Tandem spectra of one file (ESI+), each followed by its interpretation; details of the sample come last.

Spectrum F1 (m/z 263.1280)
43.018	15	C2H3O+
73.027	21	C3H5O2+
83.012	10	C4H3O2+
105.069	21	C8H9+
109.063	9
133.101	39	C10H13+
143.086	39	C11H11+
145.101	20	C11H13+
147.080	16	C10H11O+
161.096	100	C11H13O+
171.080	59	C12H11O+ loss of C3H8O3
171.117	18	C13H15+ loss of C2H4O4
175.112	16	C12H15O+ loss of C3H4O3
189.091	41	C12H13O2+ loss of C3H6O2
199.111	15	C14H15O+ loss of CH2O2 + H2O
217.122	9	C14H17O2+ loss of CH2O2
219.101	28	C13H15O3+ loss of C2H4O
219.135	14
-> Composition C15H19O4+; not identified further. Estimated probability 1.00. Eluted at 0.9 min.

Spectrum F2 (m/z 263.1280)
41.037	15	C3H5+
43.017	35	C2H3O+
45.033	20	C2H5O+
91.053	48	C7H7+
98.974	11
105.070	100	C8H9+
115.053	19
117.069	28	C9H9+
127.055	29	C10H7+
128.062	38	C10H8+•
129.070	16	C10H9+
133.064	16	C9H9O+
133.101	56	C10H13+
141.070	25	C11H9+
142.078	9
143.085	29	C11H11+
159.081	16	C11H11O+
161.096	9	C11H13O+
-> Composition C15H19O4+; not identified further. Estimated probability 1.00. Eluted at 0.9 min.

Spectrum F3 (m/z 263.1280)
91.053	6	C7H7+
111.081	10
131.084	6
143.087	10
145.100	12	C11H13+
161.095	11	C11H13O+
171.081	54	C12H11O+ loss of C3H8O3
171.115	8	C13H15+ loss of C2H4O4
175.111	8	C12H15O+ loss of C3H4O3
189.090	26	C12H13O2+ loss of C3H6O2
199.112	11	C14H15O+ loss of CH2O2 + H2O
203.110	6
219.101	11	C13H15O3+ loss of C2H4O
219.138	11	C14H19O2+ loss of CO2
229.020	6
242.083	6
245.119	19
263.128	100	C15H19O4+ (precursor)
-> Composition C15H19O4+; not identified further. Estimated probability 1.00. Eluted at 0.9 min.

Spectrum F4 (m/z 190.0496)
56.964	8
63.022	8	C5H3+
65.039	5	C5H5+
67.054	2
70.979	6
73.028	5
77.039	2
81.068	2
89.038	100	C7H5+
89.085	4
89.108	3
90.035	6
100.018	3
116.049	80	C8H6N+ loss of C2H2O3
116.105	2
117.052	4
126.033	4
144.044	27	C9H6NO+ loss of CH2O2
-> Neutral formula C10H7NO3 ([M+H]+); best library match Kynurenic acid, SMILES c12ccccc1c(=O)cc(C(=O)O)[nH]2. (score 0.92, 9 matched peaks). Eluted at 0.9 min.

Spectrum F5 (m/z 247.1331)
55.054	6	C4H7+
105.033	6	C7H5O+
131.084	16	C10H11+
133.100	11	C10H13+
143.085	17	C11H11+
145.102	37	C11H13+
156.091	9
159.118	6
173.096	7	C12H13O+ loss of C3H6O2
179.066	8
183.117	100	C14H15+ loss of CH2O2 + H2O
187.112	18	C13H15O+ loss of C2H4O2
196.056	6
201.128	31	C14H17O+ loss of CH2O2
211.111	12	C15H15O+ loss of 2 H2O
218.089	8
219.137	12	C14H19O2+ loss of CO
229.122	22	C15H17O2+ loss of H2O
-> Composition C15H19O3+; not identified further. Estimated probability 1.00. Eluted at 1.0 min.

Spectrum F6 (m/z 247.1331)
43.018	62	C2H3O+
71.049	19	C4H7O+
79.053	20	C6H7+
91.053	31	C7H7+
105.069	41	C8H9+
110.979	19
119.086	27	C9H11+
131.085	54	C10H11+
143.085	100	C11H11+
145.100	92	C11H13+
155.085	58	C12H11+ loss of C3H8O3
156.094	35	C12H12+•
159.115	26	C12H15+ loss of C3H4O3
167.085	20	C13H11+ loss of C2H8O3
168.092	69	C13H12+•
169.096	19
183.117	91	C14H15+ loss of CH2O2 + H2O
229.132	45
-> Composition C15H19O3+; not identified further. Estimated probability 1.00. Eluted at 1.0 min.

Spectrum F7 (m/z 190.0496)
44.990	4
56.963	2
63.023	4	C5H3+
64.017	3
65.037	4	C5H5+
66.082	1
80.002	4
89.038	95	C7H5+
89.086	3
89.097	1
90.035	3	C6H4N+
99.022	2
100.016	2
116.049	100	C8H6N+ loss of C2H2O3
116.102	2
116.140	1
126.032	5
144.045	18	C9H6NO+ loss of CH2O2
-> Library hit: Kynurenic acid; C10H7NO3; [M+H]+; O=C(O)c1cc(=O)c2ccccc2[nH]1. Regioisomers cannot be ruled out by MS2. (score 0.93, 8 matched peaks). Eluted at 1.0 min.

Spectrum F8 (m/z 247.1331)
85.064	6	C5H9O+
127.055	6	C10H7+
131.086	13	C10H11+
144.020	6
145.101	32	C11H13+
155.081	4
157.102	5	C12H13+ loss of C3H6O3
159.117	21	C12H15+ loss of C3H4O3
161.095	5	C11H13O+ loss of C4H6O2
173.094	6
173.132	19	C13H17+ loss of C2H2O3
183.117	100	C14H15+ loss of CH2O2 + H2O
187.111	26	C13H15O+ loss of C2H4O2
189.091	7	C12H13O2+ loss of C3H6O
201.126	12	C14H17O+ loss of CH2O2
219.136	7	C14H19O2+ loss of CO
220.140	6
229.124	22
-> Composition C15H19O3+; not identified further. Estimated probability 1.00. Eluted at 1.0 min.

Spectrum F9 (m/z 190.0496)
89.038	2
95.051	1
104.062	1
115.954	1
116.049	5	C8H6N+ loss of C2H2O3
116.992	1
144.044	100	C9H6NO+ loss of CH2O2
144.104	3
144.119	2
145.047	2
158.003	3
162.054	2
172.039	42	C10H6NO2+ loss of H2O
172.106	1
190.050	66	C10H8NO3+ (precursor)
-> Composition C10H8NO3+; not identified further. Estimated probability 1.00. Eluted at 1.1 min.

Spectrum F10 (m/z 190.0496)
55.017	1
63.022	5	C5H3+
64.018	2
65.036	1
75.021	2
79.054	1
88.018	1
89.038	100	C7H5+
89.085	3
90.040	3
100.017	1
101.038	2	C8H5+ loss of C2H3NO3
116.049	85	C8H6N+ loss of C2H2O3
116.105	3
126.033	2
144.044	16	C9H6NO+ loss of CH2O2
-> Putatively Kynurenic acid (C10H7NO3, [M+H]+): [nH]1c(C(=O)O)cc(=O)c2ccccc12. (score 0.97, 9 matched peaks). Eluted at 1.1 min.

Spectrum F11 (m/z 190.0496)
69.033	1
90.040	1
101.040	1
122.019	1
144.044	100	C9H6NO+ loss of CH2O2
144.104	3
144.120	1
145.047	3
155.018	1
172.039	45	C10H6NO2+ loss of H2O
172.105	1
173.041	1
190.050	86	C10H8NO3+ (precursor)
-> Composition C10H8NO3+; not identified further. Estimated probability 1.00. Eluted at 1.1 min.

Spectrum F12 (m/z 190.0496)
63.023	5	C5H3+
65.038	3	C5H5+
89.038	100	C7H5+
89.085	4
90.033	4	C6H4N+
92.056	1
99.022	1
101.039	3	C8H5+ loss of C2H3NO3
116.049	95	C8H6N+ loss of C2H2O3
116.105	4
126.033	3
144.044	17	C9H6NO+ loss of CH2O2
-> Level 2: Kynurenic acid | C10H7NO3 | [M+H]+ | O=C(O)c1cc(=O)c2ccccc2[nH]1. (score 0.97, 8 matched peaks). Eluted at 1.2 min.

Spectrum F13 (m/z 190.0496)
63.022	5	C5H3+
75.022	1
89.038	100	C7H5+
89.085	4
89.098	2
90.036	2
101.038	3	C8H5+ loss of C2H3NO3
116.049	81	C8H6N+ loss of C2H2O3
116.104	3
144.044	23	C9H6NO+ loss of CH2O2
-> [M+H]+, C10H7NO3, O=C(O)c1cc(=O)c2ccccc2[nH]1, Kynurenic acid [level 2]. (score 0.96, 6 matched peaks). Eluted at 1.2 min.

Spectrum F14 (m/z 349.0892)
44.050	6
53.038	10	C4H5+
69.033	6	C4H5O+
81.068	10
85.027	7	C4H5O2+
91.052	12
95.049	9	C6H7O+
99.056	11
110.972	10
118.085	10
153.093	6
167.105	7
168.100	18
169.047	12	C6H10NaO4+
185.041	19	C6H10NaO5+
187.036	100	C9H8NaO3+
201.006	6
349.088	36	C15H18NaO8+ (precursor)
-> Ion C15H18NaO8+, likely [M+Na]+ of C15H18O8; structure open. Estimated probability 0.90. Eluted at 1.2 min.
Possible structures for C15H18O8 [M+Na]+ (probability): O=C(O)C=Cc1ccccc1OC1OC(CO)C(O)C(O)C1O, p=14% | Coumaroyl Hexoside, O=C(C=Cc1ccc(O)cc1)OC1OC(CO)C(O)C(O)C1O, p=4% | something else, p=82%

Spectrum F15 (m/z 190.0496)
63.022	9	C5H3+
65.038	1	C5H5+
75.001	1
88.018	1
89.038	100	C7H5+
89.084	3
100.018	1
101.038	4	C8H5+ loss of C2H3NO3
104.024	2
116.049	83	C8H6N+ loss of C2H2O3
116.104	3
116.129	1
117.054	2
126.036	4
144.044	23	C9H6NO+ loss of CH2O2
-> C10H7NO3, seen as [M+H]+. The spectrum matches Kynurenic acid, O=C(O)c1cc(=O)c2ccccc2[nH]1 (MSI level 2). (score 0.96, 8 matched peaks). Eluted at 1.3 min.

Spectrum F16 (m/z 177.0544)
41.039	24	C3H5+
52.030	8
61.007	17
63.022	71	C5H3+
63.059	3
77.038	53	C6H5+
78.045	100	C6H6+•
78.090	4
89.038	100	C7H5+ loss of C3H4O3
89.088	3
89.107	3
91.054	24	C7H7+ loss of C3H2O3
91.080	4
105.031	3
106.041	15	C7H6O+•
117.041	24
117.074	3
129.069	14
-> Composition C10H9O3+; not identified further. Estimated probability 1.00. Eluted at 1.3 min.

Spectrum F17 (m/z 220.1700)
45.033	3	C2H5O+
118.065	11	C8H8N+
119.072	1
132.081	3	C9H10N+ loss of C5H12O
133.088	2
146.096	3	C10H12N+ loss of C4H10O
160.112	1
162.092	7	C10H12NO+ loss of C4H10
176.107	5	C11H14NO+ loss of C3H8
176.143	48	C12H18N+ loss of C2H4O
177.115	2
177.146	1
189.150	1
190.123	5	C12H16NO+ loss of C2H6
191.129	1
202.160	2
220.170	100	C14H22NO+ (precursor)
-> Ion C14H22NO+, likely [M+H]+ of C14H21NO; structure open. Estimated probability 0.98. Eluted at 1.4 min.
Possible structures for C14H21NO [M+H]+ (probability): 4-(4-butylphenyl)morpholine, CCCCc1ccc(N2CCOCC2)cc1, p=14% | 4-[4-(2-methylpropyl)phenyl]morpholine, CC(C)Cc1ccc(N2CCOCC2)cc1, p=5% | 4-[3-(2-methylpropyl)phenyl]morpholine, CC(C)Cc1cccc(N2CCOCC2)c1, p=4% | something else, p=77%

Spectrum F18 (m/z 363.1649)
81.033	17	C5H5O+
85.028	25	C4H5O2+
103.039	30	C4H7O3+
109.028	31	C6H5O2+
109.099	8
127.039	95	C6H7O3+
137.096	36	C9H13O+
145.050	9	C6H9O4+
155.105	21	C9H15O2+
165.090	100	C10H13O2+
177.055	11	C10H9O3+
183.101	62	C10H15O3+
253.071	11
303.122	12
309.133	9	C16H21O6+ loss of 3 H2O
327.144	99	C16H23O7+ loss of 2 H2O
345.154	51	C16H25O8+ loss of H2O
363.170	13
-> Composition C16H27O9+; not identified further. Estimated probability 0.95. Eluted at 1.4 min.

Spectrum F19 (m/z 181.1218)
43.017	41	C2H3O+
55.054	10	C4H7+
57.048	6
57.070	63	C4H9+
69.069	12	C5H9+
79.054	14	C6H7+
83.049	100	C5H7O+ loss of C6H10O
85.030	8
91.053	6	C7H7+ loss of C4H10O2
95.048	25	C6H7O+ loss of C5H10O
95.084	7	C7H11+ loss of C4H6O2
97.065	49	C6H9O+ loss of C5H8O
107.086	14	C8H11+ loss of C3H6O2
121.102	10	C9H13+ loss of C2H4O2
125.060	33	C7H9O2+ loss of C4H8
129.069	8	C10H9+ loss of CH8O2
145.101	22	C11H13+ loss of 2 H2O
163.113	16
-> Composition C11H17O2+; not identified further. Estimated probability 0.99. Eluted at 1.4 min.

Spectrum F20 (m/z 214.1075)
42.033	22	C2H4N+
43.019	16	C2H3O+
67.017	12	C4H3O+
69.070	12	C5H9+
77.038	29	C6H5+
90.054	33	C3H8NO2+
93.057	14	C6H7N+•
94.066	9	C6H8N+
97.066	11
110.095	15
111.030	10
122.059	88	C7H8NO+ loss of C3H8O3
136.076	42	C8H10NO+ loss of C2H6O3
137.081	11
138.055	10	C7H8NO2+ loss of C3H8O2
154.085	100	C8H12NO2+ loss of C2H4O2
164.071	42	C9H10NO2+ loss of CH6O2
168.102	71	C9H14NO2+ loss of CH2O2
-> Ion C10H16NO4+, likely [M+H]+ of C10H15NO4; structure open. Estimated probability 0.95. Eluted at 1.5 min.

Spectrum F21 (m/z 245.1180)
43.017	7	C2H3O+
85.028	7	C4H5O2+
133.101	50	C10H13+
141.070	9	C11H9+
142.078	37	C11H10+•
145.100	15	C11H13+
147.080	5	C10H11O+ loss of C5H6O2
156.094	67	C12H12+•
157.101	100	C12H13+ loss of C3H4O3
171.117	32	C13H15+ loss of C2H2O3
175.113	22
181.102	35	C14H13+ loss of CH2O2 + H2O
189.128	9	C13H17O+ loss of C2O2
199.112	24	C14H15O+ loss of CH2O2
212.083	18	C14H12O2+•
217.122	10	C14H17O2+ loss of CO
227.107	46	C15H15O2+ loss of H2O
245.117	30	C15H17O3+ (precursor)
-> Composition C15H17O3+; not identified further. Estimated probability 1.00. Eluted at 1.5 min.

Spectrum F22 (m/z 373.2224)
69.033	13	C4H5O+
71.049	18	C4H7O+
81.069	24	C6H9+
83.049	18	C5H7O+
91.054	17	C7H7+
93.071	12	C7H9+
95.085	46	C7H11+
107.085	27	C8H11+
109.063	17
109.101	100	C8H13+
110.070	14
113.023	14	C5H5O3+
115.055	15
123.079	38	C8H11O+
135.117	68	C10H15+
137.096	21	C9H13O+
151.114	12
190.050	12
-> Ion C19H33O7+, likely [M+H]+ of C19H32O7; structure open. Estimated probability 0.92. Eluted at 1.5 min.

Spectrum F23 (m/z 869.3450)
120.081	16	C8H10N+
138.091	100	C8H12NO+
166.085	34	C9H12NO2+
438.166	17
448.187	12
466.198	30
492.177	74
510.189	89
524.169	14
554.213	65
585.272	12
611.252	18
613.268	11
631.278	12
639.245	36
657.258	76
675.266	73
707.292	23
-> Ion C42H53N4O16+, likely [M+H]+ of C42H52N4O16; structure open. Estimated probability 0.91. Eluted at 1.5 min.

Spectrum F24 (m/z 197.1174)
41.038	24	C3H5+
42.032	22
43.017	20	C2H3O+
55.054	31	C4H7+
65.038	9	C5H5+
67.016	11
67.054	42	C5H7+
77.038	38	C6H5+
79.054	46	C6H7+
81.031	29
81.070	33	C6H9+
91.053	100	C7H7+
93.069	20	C7H9+
95.048	11	C6H7O+
105.069	27	C8H9+ loss of C3H8O3
124.076	30
131.050	31
151.057	16
-> Ion C11H17O3+, likely [M+H]+ of C11H16O3; structure open. Estimated probability 1.00. Eluted at 1.6 min.
Possible structures for C11H16O3 [M+H]+ (probability): Loliolide, CC1(C)CC(O)CC2(C)OC(=O)C=C12, p=46% | something else, p=54%

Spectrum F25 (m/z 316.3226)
41.038	16	C3H5+
42.033	6	C2H4N+
43.054	100	C3H7+
44.049	19	C2H6N+
45.033	8	C2H5O+
55.054	3	C4H7+
56.049	12	C3H6N+
57.070	86	C4H9+
58.066	2	C3H8N+
60.044	8	C2H6NO+
70.065	25	C4H8N+
71.085	15	C5H11+
74.060	18	C3H8NO+
81.069	1
85.101	3	C6H13+
88.075	79	C4H10NO+
89.079	1
106.086	9	C4H12NO2+
-> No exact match. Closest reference: 2,2'-(Tetradecylimino)diethanol, CCCCCCCCCCCCCCN(CCO)CCO ([M+H]+ 302.3054), shifted by +14.0157 (+CH2). Formula C19H41NO2, [M+H]+. Likely change: one more CH2 (methylated form or homolog). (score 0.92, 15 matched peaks). Eluted at 1.7 min.

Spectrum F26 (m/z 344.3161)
43.054	14	C3H7+
56.056	3
57.069	19	C4H9+
71.085	14	C5H11+
74.060	23	C3H8NO+
79.054	5	C6H7+
85.100	6	C6H13+
88.076	27	C4H10NO+
95.085	5	C7H11+
116.069	7	C5H10NO2+
134.081	29	C5H12NO3+
284.260	8
284.295	35	C18H38NO+ loss of C2H4O2
289.147	2
293.053	5
296.296	4
326.304	4	C20H40NO2+ loss of H2O
344.316	100	C20H42NO3+ (precursor)
-> Ion C20H42NO3+, likely [M+H]+ of C20H41NO3; structure open. Estimated probability 0.87. Eluted at 1.8 min.

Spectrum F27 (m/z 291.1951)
41.038	12	C3H5+
43.017	100	C2H3O+
43.054	19
55.054	12	C4H7+
67.054	15	C5H7+
77.038	17	C6H5+
79.054	16	C6H7+
91.054	31	C7H7+
93.069	17	C7H9+
105.069	15	C8H9+
119.086	11	C9H11+
122.073	8
123.081	20	C8H11O+
128.060	6
129.070	8	C10H9+
133.101	11	C10H13+
145.102	10	C11H13+
157.099	8
-> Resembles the [M+H]+ spectrum of Testosterone propionate (CCC(=O)OC1CCC2C3CC=C4CC(=O)CCC4(C)C3CCC12C, m/z 345.2424); the precursor differs by -C4H6. Formula C18H26O3, [M+H]+. Treat the relationship as a lead only. Eluted at 1.8 min.

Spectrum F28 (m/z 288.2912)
43.017	3	C2H3O+
43.054	7	C3H7+
55.054	2	C4H7+
57.070	12	C4H9+
62.060	2
70.065	5
71.084	4	C5H11+
81.033	2
85.100	12	C6H13+
88.075	16
102.090	2
106.086	32
122.104	2
158.967	2
165.021	2
244.265	2
270.279	3	C17H36NO+ loss of H2O
288.289	100	C17H38NO2+ (precursor)
-> Composition C17H38NO2+; not identified further. Estimated probability 1.00. Eluted at 1.9 min.

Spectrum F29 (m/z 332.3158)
45.034	2
56.049	12	C3H6N+
57.070	8	C4H9+
58.065	6	C3H8N+
71.085	8	C5H11+
74.060	11	C3H8NO+
85.100	5	C6H13+
88.075	10	C4H10NO+
118.086	10	C5H12NO2+
122.081	19	C4H12NO3+
180.101	10
182.118	3
269.128	4
270.279	5	C17H36NO+ loss of C2H6O2
284.295	58	C18H38NO+ loss of CH4O2
285.298	5
314.307	4	C19H40NO2+ loss of H2O
332.316	100	C19H42NO3+ (precursor)
-> Composition C19H42NO3+; not identified further. Estimated probability 0.97. Eluted at 1.9 min.
Possible structures for C19H42NO3 [M]+ (probability): CCCCCCCCCCCCCCC[N+](O)(CCO)CCO (in silico), p=14% | something else, p=86%

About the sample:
Organism: Thapsia garganica
Preparation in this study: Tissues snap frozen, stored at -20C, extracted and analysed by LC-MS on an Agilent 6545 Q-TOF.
Project: Thapsia Chemical Defense
Tags: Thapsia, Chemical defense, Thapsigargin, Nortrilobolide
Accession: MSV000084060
